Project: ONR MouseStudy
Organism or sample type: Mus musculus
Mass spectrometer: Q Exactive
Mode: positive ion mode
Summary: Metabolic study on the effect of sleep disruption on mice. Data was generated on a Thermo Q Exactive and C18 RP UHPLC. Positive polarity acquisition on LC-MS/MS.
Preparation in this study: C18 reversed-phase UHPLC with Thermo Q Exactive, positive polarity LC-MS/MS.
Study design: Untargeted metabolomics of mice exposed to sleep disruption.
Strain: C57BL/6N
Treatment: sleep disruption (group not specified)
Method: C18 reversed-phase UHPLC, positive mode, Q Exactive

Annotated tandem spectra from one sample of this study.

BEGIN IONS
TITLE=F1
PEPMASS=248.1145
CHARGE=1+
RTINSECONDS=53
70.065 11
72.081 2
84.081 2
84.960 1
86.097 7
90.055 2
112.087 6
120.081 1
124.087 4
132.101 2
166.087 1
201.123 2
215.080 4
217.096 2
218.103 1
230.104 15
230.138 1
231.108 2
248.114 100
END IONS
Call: Level 4: C11H13N5O2 | [M+H]+.
Peak assignments: 248.114 = C11H14N5O2+ precursor | 230.104 = C11H12N5O+ loss of H2O | 218.103 = C10H12N5O+ loss of CH2O | 217.096 = C10H11N5O+• | 215.080 = C10H9N5O+• | 166.087 = C9H12NO2+ loss of C2H2N4 | 124.087 = C6H10N3+ | 120.081 = C8H10N+ | 112.087 = C5H10N3+ | 90.055 = C3H8NO2+ | 84.081 = C5H10N+ | 72.081 = C4H10N+ | 70.065 = C4H8N+

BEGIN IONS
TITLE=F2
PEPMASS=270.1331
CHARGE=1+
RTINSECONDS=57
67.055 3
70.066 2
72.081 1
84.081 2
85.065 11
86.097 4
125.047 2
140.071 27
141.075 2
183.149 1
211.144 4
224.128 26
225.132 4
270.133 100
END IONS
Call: Ion C13H20NO5+, likely [M+H]+ of C13H19NO5; structure open. (p = 0.92).
Peak assignments: 270.133 = C13H20NO5+ precursor | 224.128 = C12H18NO3+ loss of CH2O2 | 140.071 = C7H10NO2+ | 86.097 = C5H12N+ | 85.065 = C5H9O+ | 84.081 = C5H10N+ | 72.081 = C4H10N+ | 70.066 = C4H8N+ | 67.055 = C5H7+

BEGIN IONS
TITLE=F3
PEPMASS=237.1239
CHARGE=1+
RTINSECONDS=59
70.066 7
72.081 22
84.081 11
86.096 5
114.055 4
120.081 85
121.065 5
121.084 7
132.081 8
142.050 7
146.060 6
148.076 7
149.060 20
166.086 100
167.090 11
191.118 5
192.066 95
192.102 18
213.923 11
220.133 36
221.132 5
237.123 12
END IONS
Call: Composition C12H17N2O3+; not identified further. Likely class: Carboxylic acids and derivatives. (p = 1.00).
Candidates for C12H16N2O3 [M+H]+, with the chance of each: Ala-phe, CC(N)C(=O)NC(Cc1ccccc1)C(=O)O: 0.29 | 2-(ethylcarbamoylamino)-3-phenylpropanoic acid, CCNC(=O)NC(Cc1ccccc1)C(=O)O: 0.08 | beta-Ala-Phe, NCCC(=O)NC(Cc1ccccc1)C(=O)O: 0.03 | not listed: 0.60
Peak assignments: 237.123 = C12H17N2O3+ precursor | 192.102 = C11H14NO2+ loss of CH3NO | 192.066 = C10H10NO3+ loss of C2H7N | 191.118 = C11H15N2O+ loss of CH2O2 | 166.086 = C9H12NO2+ loss of C3H5NO | 149.060 = C9H9O2+ loss of C3H8N2O | 148.076 = C9H10NO+ loss of C3H7NO2 | 146.060 = C9H8NO+ loss of C3H9NO2 | 142.050 = C6H8NO3+ loss of C6H9N | 132.081 = C9H10N+ | 121.065 = C8H9O+ | 120.081 = C8H10N+ | 114.055 = C5H8NO2+ | 86.096 = C5H12N+ | 84.081 = C5H10N+ | 72.081 = C4H10N+ | 70.066 = C4H8N+

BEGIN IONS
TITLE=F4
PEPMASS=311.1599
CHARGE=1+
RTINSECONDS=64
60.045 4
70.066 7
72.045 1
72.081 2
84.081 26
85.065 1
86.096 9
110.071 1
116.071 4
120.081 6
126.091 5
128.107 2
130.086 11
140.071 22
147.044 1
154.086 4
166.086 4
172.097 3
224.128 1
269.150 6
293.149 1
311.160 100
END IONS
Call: Ion C15H23N2O5+, likely [M+H]+ of C15H22N2O5; structure open. Likely class: Carboxylic acids and derivatives. (p = 0.94).
Candidates for C15H22N2O5 [M+H]+, with the chance of each: COc1cn(CCCCC(NC(C)=O)C(=O)O)c(C)cc1=O (in silico): 0.07 | CCc1c(O)c(=O)ccn1CCCCC(NC(C)=O)C(=O)O (in silico): 0.03 | not listed: 0.90
Peak assignments: 311.160 = C15H23N2O5+ precursor | 293.149 = C15H21N2O4+ loss of H2O | 269.150 = C13H21N2O4+ loss of C2H2O | 224.128 = C12H18NO3+ loss of C3H5NO2 | 172.097 = C8H14NO3+ | 166.086 = C9H12NO2+ | 154.086 = C8H12NO2+ | 147.044 = C9H7O2+ | 140.071 = C7H10NO2+ | 130.086 = C6H12NO2+ | 128.107 = C7H14NO+ | 126.091 = C7H12NO+ | 120.081 = C8H10N+ | 116.071 = C5H10NO2+ | 86.096 = C5H12N+ | 85.065 = C5H9O+ | 84.081 = C5H10N+ | 72.081 = C4H10N+ | 72.045 = C3H6NO+ | 70.066 = C4H8N+ | 60.045 = C2H6NO+

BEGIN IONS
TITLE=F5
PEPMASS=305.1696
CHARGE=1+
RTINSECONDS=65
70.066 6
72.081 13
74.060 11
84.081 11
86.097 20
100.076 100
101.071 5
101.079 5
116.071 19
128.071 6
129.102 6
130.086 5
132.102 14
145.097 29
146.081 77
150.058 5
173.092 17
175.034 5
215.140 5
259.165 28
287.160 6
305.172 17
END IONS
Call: Ion C13H25N2O6+, likely [M+H]+ of C13H24N2O6; structure open. Likely class: Carboxylic acids and derivatives. (p = 0.97).
Candidates for C13H24N2O6 [M+H]+, with the chance of each: CCC(C)C(NC(=O)C(NC(C)C(=O)O)C(C)O)C(=O)O (in silico): 0.05 | CCC(C)C(NC(=O)C(C)NC(C(=O)O)C(C)O)C(=O)O (in silico): 0.05 | not listed: 0.90
Peak assignments: 305.172 = C13H25N2O6+ precursor | 287.160 = C13H23N2O5+ loss of H2O | 259.165 = C12H23N2O4+ loss of CH2O2 | 215.140 = C10H19N2O3+ loss of C3H6O3 | 175.034 = C5H7N2O5+ | 173.092 = C7H13N2O3+ | 146.081 = C6H12NO3+ | 145.097 = C6H13N2O2+ | 132.102 = C6H14NO2+ | 130.086 = C6H12NO2+ | 129.102 = C6H13N2O+ | 128.071 = C6H10NO2+ | 116.071 = C5H10NO2+ | 101.071 = C4H9N2O+ | 100.076 = C5H10NO+ | 86.097 = C5H12N+ | 84.081 = C5H10N+ | 74.060 = C3H8NO+ | 72.081 = C4H10N+ | 70.066 = C4H8N+

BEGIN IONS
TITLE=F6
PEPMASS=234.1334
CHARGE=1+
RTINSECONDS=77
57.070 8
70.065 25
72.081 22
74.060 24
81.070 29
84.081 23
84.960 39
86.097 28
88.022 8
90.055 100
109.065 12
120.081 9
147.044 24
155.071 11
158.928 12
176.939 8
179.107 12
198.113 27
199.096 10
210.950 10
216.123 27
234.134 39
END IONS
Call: Ion C10H20NO5+, likely [M+H]+ of C10H19NO5; structure open. (p = 0.96).
Candidates for C10H19NO5 [M+H]+, with the chance of each: CC(O)C(C)(C)C(O)C(=O)NCCC(=O)O: 0.45 | not listed: 0.55
Peak assignments: 234.134 = C10H20NO5+ precursor | 216.123 = C10H18NO4+ loss of H2O | 199.096 = C10H15O4+ loss of H2O + NH3 | 198.113 = C10H16NO3+ loss of 2 H2O | 155.071 = C8H11O3+ loss of C2H9NO2 | 120.081 = C8H10N+ | 109.065 = C7H9O+ | 90.055 = C3H8NO2+ | 86.097 = C5H12N+ | 84.081 = C5H10N+ | 81.070 = C6H9+ | 74.060 = C3H8NO+ | 72.081 = C4H10N+ | 70.065 = C4H8N+ | 57.070 = C4H9+

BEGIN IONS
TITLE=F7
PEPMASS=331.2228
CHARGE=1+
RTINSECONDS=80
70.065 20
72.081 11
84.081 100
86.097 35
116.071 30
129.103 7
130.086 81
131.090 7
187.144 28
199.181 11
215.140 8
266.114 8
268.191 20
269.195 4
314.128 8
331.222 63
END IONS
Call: Ion C16H31N2O5+, likely [M+H]+ of C16H30N2O5; structure open. Likely class: Carboxylic acids and derivatives. (p = 0.92).
Candidates for C16H30N2O5 [M+H]+, with the chance of each: NC(CCCCNC(=O)CCCCCCCCC(=O)O)C(=O)O (in silico): 0.12 | NCCCCC(NC(=O)CCCCCCCCC(=O)O)C(=O)O (in silico): 0.07 | not listed: 0.81
Peak assignments: 331.222 = C16H31N2O5+ precursor | 268.191 = C15H26NO3+ loss of CH5NO2 | 215.140 = C10H19N2O3+ | 199.181 = C11H23N2O+ | 187.144 = C9H19N2O2+ | 130.086 = C6H12NO2+ | 129.103 = C6H13N2O+ | 116.071 = C5H10NO2+ | 86.097 = C5H12N+ | 84.081 = C5H10N+ | 72.081 = C4H10N+ | 70.065 = C4H8N+

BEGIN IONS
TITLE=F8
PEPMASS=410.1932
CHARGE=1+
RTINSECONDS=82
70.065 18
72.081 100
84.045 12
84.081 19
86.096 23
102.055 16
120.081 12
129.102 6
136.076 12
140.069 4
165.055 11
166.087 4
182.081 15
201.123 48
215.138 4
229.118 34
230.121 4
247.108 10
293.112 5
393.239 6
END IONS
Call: Ion C19H28N3O7+, likely [M+H]+ of C19H27N3O7; structure open. Likely class: Polypeptides. (p = 0.97).
Candidates for C19H27N3O7 [M+H]+, with the chance of each: Val-Glu-Tyr, CC(C)C(N)C(=O)NC(CCC(=O)O)C(=O)NC(Cc1ccc(O)cc1)C(=O)O: 0.48 | Glu-Val-Tyr, CC(C)C(NC(=O)C(N)CCC(=O)O)C(=O)NC(Cc1ccc(O)cc1)C(=O)O: 0.08 | not listed: 0.44
Peak assignments: 293.112 = C14H17N2O5+ | 247.108 = C13H15N2O3+ | 229.118 = C10H17N2O4+ | 201.123 = C9H17N2O3+ | 182.081 = C9H12NO3+ | 166.087 = C9H12NO2+ | 165.055 = C9H9O3+ | 136.076 = C8H10NO+ | 129.102 = C6H13N2O+ | 120.081 = C8H10N+ | 102.055 = C4H8NO2+ | 86.096 = C5H12N+ | 84.081 = C5H10N+ | 84.045 = C4H6NO+ | 72.081 = C4H10N+ | 70.065 = C4H8N+

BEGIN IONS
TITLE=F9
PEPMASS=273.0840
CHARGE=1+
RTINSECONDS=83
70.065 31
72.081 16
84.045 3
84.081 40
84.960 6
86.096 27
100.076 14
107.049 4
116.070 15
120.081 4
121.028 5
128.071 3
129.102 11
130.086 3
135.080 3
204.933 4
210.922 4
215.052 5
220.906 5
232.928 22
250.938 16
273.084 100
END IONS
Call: Composition C12H14N2NaO4+; not identified further. Another ion of the same compound would help confirm this. (p = 0.93).
Peak assignments: 273.084 = C12H14N2NaO4+ precursor | 135.080 = C9H11O+ | 130.086 = C6H12NO2+ | 128.071 = C6H10NO2+ | 121.028 = C7H5O2+ | 120.081 = C8H10N+ | 116.070 = C5H10NO2+ | 107.049 = C7H7O+ | 100.076 = C5H10NO+ | 84.081 = C5H10N+ | 84.045 = C4H6NO+ | 72.081 = C4H10N+ | 70.065 = C4H8N+

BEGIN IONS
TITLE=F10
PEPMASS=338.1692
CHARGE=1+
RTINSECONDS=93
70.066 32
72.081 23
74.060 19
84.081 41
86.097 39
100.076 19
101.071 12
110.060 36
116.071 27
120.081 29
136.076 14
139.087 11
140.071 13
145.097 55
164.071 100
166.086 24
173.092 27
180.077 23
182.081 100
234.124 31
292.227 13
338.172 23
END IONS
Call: Ion C16H24N3O5+, likely [M+H]+ of C16H23N3O5; structure open. (p = 0.90).
Peak assignments: 338.172 = C16H24N3O5+ precursor | 234.124 = C12H16N3O2+ | 182.081 = C9H12NO3+ | 180.077 = C8H10N3O2+ | 173.092 = C7H13N2O3+ | 166.086 = C9H12NO2+ | 164.071 = C9H10NO2+ | 145.097 = C6H13N2O2+ | 140.071 = C7H10NO2+ | 139.087 = C7H11N2O+ | 136.076 = C8H10NO+ | 120.081 = C8H10N+ | 116.071 = C5H10NO2+ | 110.060 = C6H8NO+ | 101.071 = C4H9N2O+ | 100.076 = C5H10NO+ | 86.097 = C5H12N+ | 84.081 = C5H10N+ | 74.060 = C3H8NO+ | 72.081 = C4H10N+ | 70.066 = C4H8N+

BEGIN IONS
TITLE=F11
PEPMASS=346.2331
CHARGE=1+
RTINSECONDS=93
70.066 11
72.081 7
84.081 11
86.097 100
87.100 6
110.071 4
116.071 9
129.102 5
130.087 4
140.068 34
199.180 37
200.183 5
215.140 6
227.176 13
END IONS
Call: Ion C16H32N3O5+, likely [M+H]+ of C16H31N3O5; structure open. Likely class: Polypeptides. (p = 0.99).
Peak assignments: 227.176 = C12H23N2O2+ | 215.140 = C10H19N2O3+ | 199.180 = C11H23N2O+ | 130.087 = C6H12NO2+ | 129.102 = C6H13N2O+ | 116.071 = C5H10NO2+ | 110.071 = C5H8N3+ | 86.097 = C5H12N+ | 84.081 = C5H10N+ | 72.081 = C4H10N+ | 70.066 = C4H8N+

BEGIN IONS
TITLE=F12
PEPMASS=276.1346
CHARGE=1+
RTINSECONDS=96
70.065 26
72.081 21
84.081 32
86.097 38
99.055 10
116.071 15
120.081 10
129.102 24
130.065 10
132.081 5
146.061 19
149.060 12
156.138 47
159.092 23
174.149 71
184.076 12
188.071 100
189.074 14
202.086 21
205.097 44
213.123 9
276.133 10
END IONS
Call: Ion C14H18N3O3+, likely [M+H]+ of C14H17N3O3; structure open. Likely class: Carboxylic acids and derivatives. (p = 0.98).
Candidates for C14H17N3O3 [M+H]+, with the chance of each: Alanyl-tryptophan, CC(N)C(=O)NC(Cc1c[nH]c2ccccc12)C(=O)O: 0.44 | CNCC(=O)NC(Cc1c[nH]c2ccccc12)C(=O)O: 0.03 | 2-(3-aminopropanoylamino)-3-(1H-indol-3-yl)propanoic acid, NCCC(=O)NC(Cc1c[nH]c2ccccc12)C(=O)O (in silico): 0.03 | not listed: 0.50
Peak assignments: 276.133 = C14H18N3O3+ precursor | 205.097 = C11H13N2O2+ loss of C3H5NO | 202.086 = C12H12NO2+ loss of C2H6N2O | 188.071 = C11H10NO2+ loss of C3H8N2O | 184.076 = C12H10NO+ loss of C2H8N2O2 | 159.092 = C10H11N2+ | 149.060 = C9H9O2+ | 146.061 = C9H8NO+ | 132.081 = C9H10N+ | 130.065 = C9H8N+ | 129.102 = C6H13N2O+ | 120.081 = C8H10N+ | 116.071 = C5H10NO2+ | 99.055 = C4H7N2O+ | 86.097 = C5H12N+ | 84.081 = C5H10N+ | 72.081 = C4H10N+ | 70.065 = C4H8N+

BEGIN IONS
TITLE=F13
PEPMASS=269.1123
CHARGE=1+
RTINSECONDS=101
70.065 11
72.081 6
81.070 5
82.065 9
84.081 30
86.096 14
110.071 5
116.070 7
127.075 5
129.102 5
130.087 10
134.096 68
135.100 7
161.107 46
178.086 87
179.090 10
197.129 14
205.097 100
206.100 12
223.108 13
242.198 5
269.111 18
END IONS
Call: Ion C12H17N2O5+, likely [M+H]+ of C12H16N2O5; structure open. Likely class: Carboxylic acids and derivatives. (p = 0.97).
Candidates for C12H16N2O5 [M+H]+, with the chance of each: NC(CCCCn1c(C=O)ccc1C(=O)O)C(=O)O (in silico): 0.18 | not listed: 0.82
Peak assignments: 269.111 = C12H17N2O5+ precursor | 223.108 = C11H15N2O3+ loss of CH2O2 | 205.097 = C11H13N2O2+ loss of CH2O2 + H2O | 197.129 = C10H17N2O2+ loss of C2O3 | 178.086 = C10H12NO2+ loss of C2H5NO3 | 161.107 = C10H13N2+ | 134.096 = C9H12N+ | 130.087 = C6H12NO2+ | 129.102 = C6H13N2O+ | 127.075 = C7H11O2+ | 116.070 = C5H10NO2+ | 86.096 = C5H12N+ | 84.081 = C5H10N+ | 82.065 = C5H8N+ | 81.070 = C6H9+ | 72.081 = C4H10N+ | 70.065 = C4H8N+

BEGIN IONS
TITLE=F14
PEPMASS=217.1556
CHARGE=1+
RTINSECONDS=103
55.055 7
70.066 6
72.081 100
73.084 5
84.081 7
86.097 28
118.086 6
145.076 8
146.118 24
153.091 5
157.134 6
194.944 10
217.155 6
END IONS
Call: Ion C10H21N2O3+, likely [M+H]+ of C10H20N2O3; structure open. Likely class: Carboxylic acids and derivatives. (p = 0.97).
Candidates for C10H20N2O3 [M+H]+, with the chance of each: Valylvaline, CC(C)C(N)C(=O)NC(C(=O)O)C(C)C: 0.17 | not listed: 0.83
Peak assignments: 217.155 = C10H21N2O3+ precursor | 157.134 = C8H17N2O+ loss of C2H4O2 | 153.091 = C9H13O2+ loss of CH8N2O | 146.118 = C7H16NO2+ loss of C3H5NO | 118.086 = C5H12NO2+ loss of C5H9NO | 86.097 = C5H12N+ | 84.081 = C5H10N+ | 72.081 = C4H10N+ | 70.066 = C4H8N+ | 55.055 = C4H7+

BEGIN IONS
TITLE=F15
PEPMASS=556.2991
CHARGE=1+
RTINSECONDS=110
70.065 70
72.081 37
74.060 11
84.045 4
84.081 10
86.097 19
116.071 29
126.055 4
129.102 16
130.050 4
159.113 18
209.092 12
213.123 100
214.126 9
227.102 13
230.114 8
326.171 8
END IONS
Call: Ion C25H42N5O9+, likely [M+H]+ of C25H41N5O9; structure open. Likely class: Polypeptides. (p = 0.96).
Candidates for C25H41N5O9 [M+H]+, with the chance of each: CC(=O)NC(C(=O)NC(C(=O)NC(C(=O)N1CCCC1C(=O)N1CCCC1C(=O)O)C(C)C)C(C)O)C(C)O (in silico): 0.20 | not listed: 0.80
Peak assignments: 326.171 = C15H24N3O5+ | 230.114 = C9H16N3O4+ | 227.102 = C10H15N2O4+ | 213.123 = C10H17N2O3+ | 209.092 = C10H13N2O3+ | 159.113 = C7H15N2O2+ | 130.050 = C5H8NO3+ | 129.102 = C6H13N2O+ | 126.055 = C6H8NO2+ | 116.071 = C5H10NO2+ | 86.097 = C5H12N+ | 84.081 = C5H10N+ | 84.045 = C4H6NO+ | 74.060 = C3H8NO+ | 72.081 = C4H10N+ | 70.065 = C4H8N+

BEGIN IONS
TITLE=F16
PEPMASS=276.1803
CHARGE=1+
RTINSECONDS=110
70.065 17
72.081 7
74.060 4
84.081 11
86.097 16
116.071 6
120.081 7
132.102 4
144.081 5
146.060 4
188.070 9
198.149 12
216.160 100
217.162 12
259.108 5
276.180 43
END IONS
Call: Ion C13H26NO5+, likely [M+H]+ of C13H25NO5; structure open. (p = 0.85).
Peak assignments: 276.180 = C13H26NO5+ precursor | 216.160 = C11H22NO3+ loss of C2H4O2 | 198.149 = C11H20NO2+ loss of C2H6O3 | 146.060 = C9H8NO+ | 144.081 = C10H10N+ | 132.102 = C6H14NO2+ | 120.081 = C8H10N+ | 116.071 = C5H10NO2+ | 86.097 = C5H12N+ | 84.081 = C5H10N+ | 74.060 = C3H8NO+ | 72.081 = C4H10N+ | 70.065 = C4H8N+

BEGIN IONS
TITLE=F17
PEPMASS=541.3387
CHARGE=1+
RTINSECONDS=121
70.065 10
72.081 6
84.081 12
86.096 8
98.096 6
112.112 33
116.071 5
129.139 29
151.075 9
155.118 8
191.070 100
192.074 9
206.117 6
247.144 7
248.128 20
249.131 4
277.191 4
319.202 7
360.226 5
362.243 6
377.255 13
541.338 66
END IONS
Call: Ion C30H45N4O5+, likely [M+H]+ of C30H44N4O5; structure open. (p = 0.90).
Peak assignments: 541.338 = C30H45N4O5+ precursor | 377.255 = C20H33N4O3+ | 362.243 = C20H32N3O3+ | 319.202 = C18H27N2O3+ | 277.191 = C16H25N2O2+ | 248.128 = C14H18NO3+ | 247.144 = C14H19N2O2+ | 206.117 = C12H16NO2+ | 191.070 = C11H11O3+ | 155.118 = C8H15N2O+ | 151.075 = C9H11O2+ | 129.139 = C7H17N2+ | 116.071 = C5H10NO2+ | 112.112 = C7H14N+ | 98.096 = C6H12N+ | 86.096 = C5H12N+ | 84.081 = C5H10N+ | 72.081 = C4H10N+ | 70.065 = C4H8N+

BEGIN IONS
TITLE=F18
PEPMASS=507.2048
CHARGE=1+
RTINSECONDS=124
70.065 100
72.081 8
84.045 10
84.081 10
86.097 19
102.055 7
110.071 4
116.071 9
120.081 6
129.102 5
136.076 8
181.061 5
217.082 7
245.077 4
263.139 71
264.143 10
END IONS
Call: Composition C23H31N4O9+; not identified further. Likely class: Polypeptides. (p = 0.99).
Peak assignments: 263.139 = C14H19N2O3+ | 245.077 = C9H13N2O6+ | 217.082 = C8H13N2O5+ | 181.061 = C8H9N2O3+ | 136.076 = C8H10NO+ | 129.102 = C6H13N2O+ | 120.081 = C8H10N+ | 116.071 = C5H10NO2+ | 110.071 = C5H8N3+ | 102.055 = C4H8NO2+ | 86.097 = C5H12N+ | 84.081 = C5H10N+ | 84.045 = C4H6NO+ | 72.081 = C4H10N+ | 70.065 = C4H8N+

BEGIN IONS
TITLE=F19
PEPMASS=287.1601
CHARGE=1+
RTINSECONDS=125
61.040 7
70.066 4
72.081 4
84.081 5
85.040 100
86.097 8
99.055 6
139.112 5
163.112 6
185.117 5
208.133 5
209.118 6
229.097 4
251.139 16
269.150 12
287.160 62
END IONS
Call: Ion formula probably C13H23N2O5+. (p = 0.72).
Peak assignments: 287.160 = C13H23N2O5+ precursor | 269.150 = C13H21N2O4+ loss of H2O | 251.139 = C13H19N2O3+ loss of 2 H2O | 209.118 = C12H17O3+ loss of CH6N2O2 | 208.133 = C12H18NO2+ loss of CH5NO3 | 185.117 = C10H17O3+ | 163.112 = C11H15O+ | 139.112 = C9H15O+ | 99.055 = C4H7N2O+ | 86.097 = C5H12N+ | 85.040 = C3H5N2O+ | 84.081 = C5H10N+ | 72.081 = C4H10N+ | 70.066 = C4H8N+

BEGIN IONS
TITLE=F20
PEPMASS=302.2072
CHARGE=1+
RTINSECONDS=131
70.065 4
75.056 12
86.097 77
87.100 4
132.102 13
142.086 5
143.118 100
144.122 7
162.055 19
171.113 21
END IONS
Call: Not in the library, but it fragments like Gly-Ile (CCC(C)C(NC(=O)CN)C(=O)O) offset by +113.0841 = +C6H11NO. 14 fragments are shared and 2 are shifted. So [M+H]+ of C14H27N3O4. The link is tentative.
Peak assignments: 171.113 = C8H15N2O2+ | 143.118 = C7H15N2O+ | 132.102 = C6H14NO2+ | 86.097 = C5H12N+ | 75.056 = C2H7N2O+ | 70.065 = C4H8N+

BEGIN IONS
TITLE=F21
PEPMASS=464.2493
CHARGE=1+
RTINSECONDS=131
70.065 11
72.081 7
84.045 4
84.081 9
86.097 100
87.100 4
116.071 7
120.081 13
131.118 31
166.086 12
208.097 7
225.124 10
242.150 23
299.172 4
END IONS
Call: Ion C22H34N5O6+, likely [M+H]+ of C22H33N5O6; structure open. Likely class: Polypeptides. (p = 0.99).
Candidates for C22H33N5O6 [M+H]+, with the chance of each: CC(C)CC(N)C(=O)NC(CCC(N)=O)C(=O)NCC(=O)NC(Cc1ccccc1)C(=O)O (in silico): 0.13 | CCC(C)C(N)C(=O)NC(CCC(N)=O)C(=O)NCC(=O)NC(Cc1ccccc1)C(=O)O (in silico): 0.04 | not listed: 0.83
Peak assignments: 299.172 = C13H23N4O4+ | 242.150 = C11H20N3O3+ | 225.124 = C11H17N2O3+ | 208.097 = C11H14NO3+ | 166.086 = C9H12NO2+ | 131.118 = C6H15N2O+ | 120.081 = C8H10N+ | 116.071 = C5H10NO2+ | 86.097 = C5H12N+ | 84.081 = C5H10N+ | 84.045 = C4H6NO+ | 72.081 = C4H10N+ | 70.065 = C4H8N+

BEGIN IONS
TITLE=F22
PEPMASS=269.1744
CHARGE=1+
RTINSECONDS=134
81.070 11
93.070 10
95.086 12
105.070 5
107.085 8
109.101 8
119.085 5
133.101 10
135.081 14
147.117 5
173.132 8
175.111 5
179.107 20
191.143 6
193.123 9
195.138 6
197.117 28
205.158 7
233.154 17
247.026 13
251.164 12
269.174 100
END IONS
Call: Formula only (level 4): ion C15H25O4+; adduct uncertain.
Peak assignments: 269.174 = C15H25O4+ precursor | 251.164 = C15H23O3+ loss of H2O | 233.154 = C15H21O2+ loss of 2 H2O | 205.158 = C14H21O+ loss of CH2O2 + H2O | 197.117 = C11H17O3+ loss of C4H8O | 195.138 = C12H19O2+ loss of C3H6O2 | 193.123 = C12H17O2+ loss of C3H8O2 | 191.143 = C13H19O+ loss of C2H6O3 | 179.107 = C11H15O2+ loss of C4H10O2 | 175.111 = C12H15O+ loss of C3H10O3 | 173.132 = C13H17+ loss of C2H8O4 | 147.117 = C11H15+ | 135.081 = C9H11O+ | 119.085 = C9H11+ | 109.101 = C8H13+ | 107.085 = C8H11+ | 105.070 = C8H9+ | 95.086 = C7H11+ | 93.070 = C7H9+ | 81.070 = C6H9+

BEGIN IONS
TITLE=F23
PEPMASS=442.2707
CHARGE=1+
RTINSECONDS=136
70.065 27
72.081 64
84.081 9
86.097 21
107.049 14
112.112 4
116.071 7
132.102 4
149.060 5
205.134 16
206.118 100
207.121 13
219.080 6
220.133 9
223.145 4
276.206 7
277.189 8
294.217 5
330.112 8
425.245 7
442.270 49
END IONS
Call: Ion C25H36N3O4+, likely [M+H]+ of C25H35N3O4; structure open. Likely class: Phenols. (p = 0.94).
Candidates for C25H35N3O4 [M+H]+, with the chance of each: NCCCCN(CCCNC(=O)CCc1ccc(O)cc1)C(=O)CCc1ccc(O)cc1 (in silico): 0.17 | O=C(CCc1ccc(O)cc1)NCCCCNCCCNC(=O)CCc1ccc(O)cc1 (in silico): 0.03 | not listed: 0.80
Peak assignments: 442.270 = C25H36N3O4+ precursor | 425.245 = C25H33N2O4+ loss of NH3 | 294.217 = C16H28N3O2+ | 276.206 = C16H26N3O+ | 223.145 = C12H19N2O2+ | 220.133 = C13H18NO2+ | 219.080 = C16H11O+ | 206.118 = C12H16NO2+ | 205.134 = C12H17N2O+ | 149.060 = C9H9O2+ | 132.102 = C6H14NO2+ | 116.071 = C5H10NO2+ | 112.112 = C7H14N+ | 107.049 = C7H7O+ | 86.097 = C5H12N+ | 84.081 = C5H10N+ | 72.081 = C4H10N+ | 70.065 = C4H8N+

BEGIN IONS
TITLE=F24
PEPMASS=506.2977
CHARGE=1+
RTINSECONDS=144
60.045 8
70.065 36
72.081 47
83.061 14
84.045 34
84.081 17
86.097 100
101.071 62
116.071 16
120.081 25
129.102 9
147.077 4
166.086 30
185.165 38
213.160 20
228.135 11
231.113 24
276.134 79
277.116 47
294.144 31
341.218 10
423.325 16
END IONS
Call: Ion C25H40N5O6+, likely [M+H]+ of C25H39N5O6; structure open. Likely class: Polypeptides. (p = 0.98).
Candidates for C25H39N5O6 [M+H]+, with the chance of each: CCC(C)C(N)C(=O)NC(C(=O)NC(CCC(N)=O)C(=O)NC(Cc1ccccc1)C(=O)O)C(C)C (in silico): 0.20 | not listed: 0.80
Peak assignments: 341.218 = C16H29N4O4+ | 294.144 = C14H20N3O4+ | 277.116 = C9H17N4O6+ | 276.134 = C14H18N3O3+ | 231.113 = C13H15N2O2+ | 228.135 = C10H18N3O3+ | 213.160 = C11H21N2O2+ | 185.165 = C10H21N2O+ | 166.086 = C9H12NO2+ | 147.077 = C5H11N2O3+ | 129.102 = C6H13N2O+ | 120.081 = C8H10N+ | 116.071 = C5H10NO2+ | 101.071 = C4H9N2O+ | 86.097 = C5H12N+ | 84.081 = C5H10N+ | 84.045 = C4H6NO+ | 83.061 = C4H7N2+ | 72.081 = C4H10N+ | 70.065 = C4H8N+ | 60.045 = C2H6NO+

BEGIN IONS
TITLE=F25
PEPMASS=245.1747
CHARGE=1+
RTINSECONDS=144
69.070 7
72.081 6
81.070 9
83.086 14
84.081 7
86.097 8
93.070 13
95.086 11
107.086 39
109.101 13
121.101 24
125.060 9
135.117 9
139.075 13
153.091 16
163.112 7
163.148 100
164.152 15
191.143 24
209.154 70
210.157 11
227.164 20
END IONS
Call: Ion C13H25O4+, likely [M+H]+ of C13H24O4; structure open. (p = 0.98).
Peak assignments: 227.164 = C13H23O3+ loss of H2O | 209.154 = C13H21O2+ loss of 2 H2O | 191.143 = C13H19O+ loss of 3 H2O | 163.148 = C12H19+ loss of CH6O4 | 163.112 = C11H15O+ loss of C2H10O3 | 135.117 = C10H15+ | 125.060 = C7H9O2+ | 109.101 = C8H13+ | 107.086 = C8H11+ | 95.086 = C7H11+ | 93.070 = C7H9+ | 83.086 = C6H11+ | 81.070 = C6H9+ | 69.070 = C5H9+
